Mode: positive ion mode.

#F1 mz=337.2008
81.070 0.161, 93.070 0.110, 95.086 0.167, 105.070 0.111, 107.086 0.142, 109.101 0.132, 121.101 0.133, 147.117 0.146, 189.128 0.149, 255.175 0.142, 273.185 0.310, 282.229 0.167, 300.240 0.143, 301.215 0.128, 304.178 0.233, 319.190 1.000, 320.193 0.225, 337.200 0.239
Composition C19H29O5+; not identified further. (p = 0.94). It comes off at 218 s.
Fragment ions: 81.070 C6H9+; 93.070 C7H9+; 95.086 C7H11+; 105.070 C8H9+; 107.086 C8H11+; 109.101 C8H13+; 121.101 C9H13+; 147.117 C11H15+; 189.128 C13H17O+; 255.175 C18H23O+ (CH6O4 lost); 273.185 C18H25O2+ (CH2O2 + H2O lost); 319.190 C19H27O4+ (H2O lost); 337.200 C19H29O5+ precursor
Candidates for C19H28O5 [M+H]+, with the chance of each: 0.21 CC1(CCC(=O)O)C(=O)CCC2C1CCC1(C)C(C(=O)O)CCC21; 0.04 CC1C(=CC(=O)O)CCC2C1C(O)C(=O)C1C(C)C(O)CCC21C; 0.75 none of these

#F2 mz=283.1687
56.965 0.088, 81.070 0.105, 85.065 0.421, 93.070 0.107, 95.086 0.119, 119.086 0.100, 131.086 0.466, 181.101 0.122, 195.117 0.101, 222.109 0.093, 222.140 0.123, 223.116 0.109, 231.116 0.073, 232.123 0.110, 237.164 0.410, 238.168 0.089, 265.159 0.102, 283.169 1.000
Composition C19H23O2+; not identified further. (p = 0.99). It comes off at 217 s.
Fragment ions: 81.070 C6H9+; 85.065 C5H9O+; 93.070 C7H9+; 95.086 C7H11+; 119.086 C9H11+; 131.086 C10H11+; 181.101 C14H13+; 195.117 C15H15+ (C4H8O2 lost); 222.140 C17H18+•; 237.164 C18H21+ (CH2O2 lost); 265.159 C19H21O+ (H2O lost); 283.169 C19H23O2+ precursor

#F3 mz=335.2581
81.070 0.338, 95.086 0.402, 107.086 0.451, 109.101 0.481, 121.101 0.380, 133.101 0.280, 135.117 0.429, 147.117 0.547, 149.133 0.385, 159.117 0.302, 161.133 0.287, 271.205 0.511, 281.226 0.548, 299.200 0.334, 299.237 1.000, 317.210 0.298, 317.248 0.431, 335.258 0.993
Composition C21H35O3+; not identified further. Likely class: Steroids and steroid derivatives. (p = 1.00). It comes off at 258 s.
Fragment ions: 81.070 C6H9+; 95.086 C7H11+; 107.086 C8H11+; 109.101 C8H13+; 121.101 C9H13+; 133.101 C10H13+; 135.117 C10H15+; 147.117 C11H15+; 149.133 C11H17+; 159.117 C12H15+; 161.133 C12H17+; 271.205 C19H27O+ (C2H8O2 lost); 281.226 C21H29+ (3 H2O lost); 299.237 C21H31O+ (2 H2O lost); 317.248 C21H33O2+ (H2O lost); 335.258 C21H35O3+ precursor

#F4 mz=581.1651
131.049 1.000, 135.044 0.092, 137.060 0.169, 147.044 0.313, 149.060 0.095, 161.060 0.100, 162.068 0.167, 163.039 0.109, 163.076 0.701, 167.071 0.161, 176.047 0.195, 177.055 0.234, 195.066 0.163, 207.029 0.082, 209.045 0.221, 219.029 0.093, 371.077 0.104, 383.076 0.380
Ion C30H29O12+, likely [M+H]+ of C30H28O12; structure open. (p = 0.94). It comes off at 224 s.
Fragment ions: 131.049 C9H7O+; 135.044 C8H7O2+; 137.060 C8H9O2+; 147.044 C9H7O2+; 149.060 C9H9O2+; 161.060 C10H9O2+; 162.068 C10H10O2+•; 163.039 C9H7O3+; 163.076 C10H11O2+; 167.071 C9H11O3+; 176.047 C10H8O3+•; 177.055 C10H9O3+; 195.066 C10H11O4+; 207.029 C10H7O5+; 209.045 C10H9O5+; 219.029 C11H7O5+; 371.077 C19H15O8+; 383.076 C20H15O8+

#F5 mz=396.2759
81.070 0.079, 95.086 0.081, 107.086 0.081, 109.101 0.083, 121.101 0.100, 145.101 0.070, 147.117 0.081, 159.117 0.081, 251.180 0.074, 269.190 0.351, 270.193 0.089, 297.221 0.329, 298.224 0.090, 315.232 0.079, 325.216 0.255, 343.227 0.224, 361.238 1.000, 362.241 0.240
Ion C22H38NO5+, likely [M+NH4]+ of C22H34O5; structure open. Likely class: Steroids and steroid derivatives. (p = 0.98). It comes off at 223 s.
Fragment ions: 81.070 C6H9+; 95.086 C7H11+; 107.086 C8H11+; 109.101 C8H13+; 121.101 C9H13+; 145.101 C11H13+; 147.117 C11H15+; 159.117 C12H15+; 251.180 C19H23+; 269.190 C19H25O+; 297.221 C21H29O+ (CH9NO4 lost); 315.232 C21H31O2+ (CH7NO3 lost); 325.216 C22H29O2+ (H9NO3 lost); 343.227 C22H31O3+ (2 H2O + NH3 lost); 361.238 C22H33O4+ (H2O + NH3 lost)

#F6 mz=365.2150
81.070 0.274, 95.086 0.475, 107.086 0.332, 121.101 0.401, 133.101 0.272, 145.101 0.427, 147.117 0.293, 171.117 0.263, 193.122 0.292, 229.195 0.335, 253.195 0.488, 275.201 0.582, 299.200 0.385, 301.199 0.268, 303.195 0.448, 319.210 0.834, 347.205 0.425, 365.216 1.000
Formula only (level 4): ion C21H33O3S+; adduct uncertain. It comes off at 264 s.
Fragment ions: 81.070 C6H9+; 95.086 C7H11+; 107.086 C8H11+; 121.101 C9H13+; 133.101 C10H13+; 145.101 C11H13+; 147.117 C11H15+; 171.117 C13H15+; 193.122 C12H17O2+; 229.195 C17H25+; 253.195 C19H25+; 275.201 C18H27O2+ (C3H6OS lost); 299.200 C20H27O2+ (CH6OS lost); 301.199 C20H29S+ (CH2O2 + H2O lost); 303.195 C19H27O3+ (C2H6S lost); 319.210 C20H31OS+ (CH2O2 lost); 347.205 C21H31O2S+ (H2O lost); 365.216 C21H33O3S+ precursor

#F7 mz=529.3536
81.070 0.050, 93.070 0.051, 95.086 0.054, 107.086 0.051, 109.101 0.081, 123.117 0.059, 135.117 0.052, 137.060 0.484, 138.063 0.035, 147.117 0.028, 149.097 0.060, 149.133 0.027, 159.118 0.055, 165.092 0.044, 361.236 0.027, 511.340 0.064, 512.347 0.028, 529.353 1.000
Ion formula probably C32H49O6+. (p = 0.87). It comes off at 263 s.
Fragment ions: 81.070 C6H9+; 93.070 C7H9+; 95.086 C7H11+; 107.086 C8H11+; 109.101 C8H13+; 123.117 C9H15+; 135.117 C10H15+; 137.060 C8H9O2+; 147.117 C11H15+; 149.097 C10H13O+; 149.133 C11H17+; 159.118 C12H15+; 165.092 C10H13O2+; 361.236 C22H33O4+; 511.340 C32H47O5+ (H2O lost); 529.353 C32H49O6+ precursor

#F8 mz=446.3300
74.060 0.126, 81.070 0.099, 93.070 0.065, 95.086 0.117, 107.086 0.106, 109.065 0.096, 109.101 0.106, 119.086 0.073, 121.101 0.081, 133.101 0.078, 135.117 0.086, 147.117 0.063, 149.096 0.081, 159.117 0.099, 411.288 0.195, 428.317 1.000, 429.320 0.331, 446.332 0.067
Composition C27H44NO4+; not identified further. (p = 0.98). It comes off at 278 s.
Fragment ions: 74.060 C3H8NO+; 81.070 C6H9+; 93.070 C7H9+; 95.086 C7H11+; 107.086 C8H11+; 109.065 C7H9O+; 109.101 C8H13+; 119.086 C9H11+; 121.101 C9H13+; 133.101 C10H13+; 135.117 C10H15+; 147.117 C11H15+; 149.096 C10H13O+; 159.117 C12H15+; 411.288 C27H39O3+ (H2O + NH3 lost); 428.317 C27H42NO3+ (H2O lost); 446.332 C27H44NO4+ precursor

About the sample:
Species: Rattus norvegicus
Mass spectrometer: Q Exactive
Material: feces
Title: ONR RatStudy
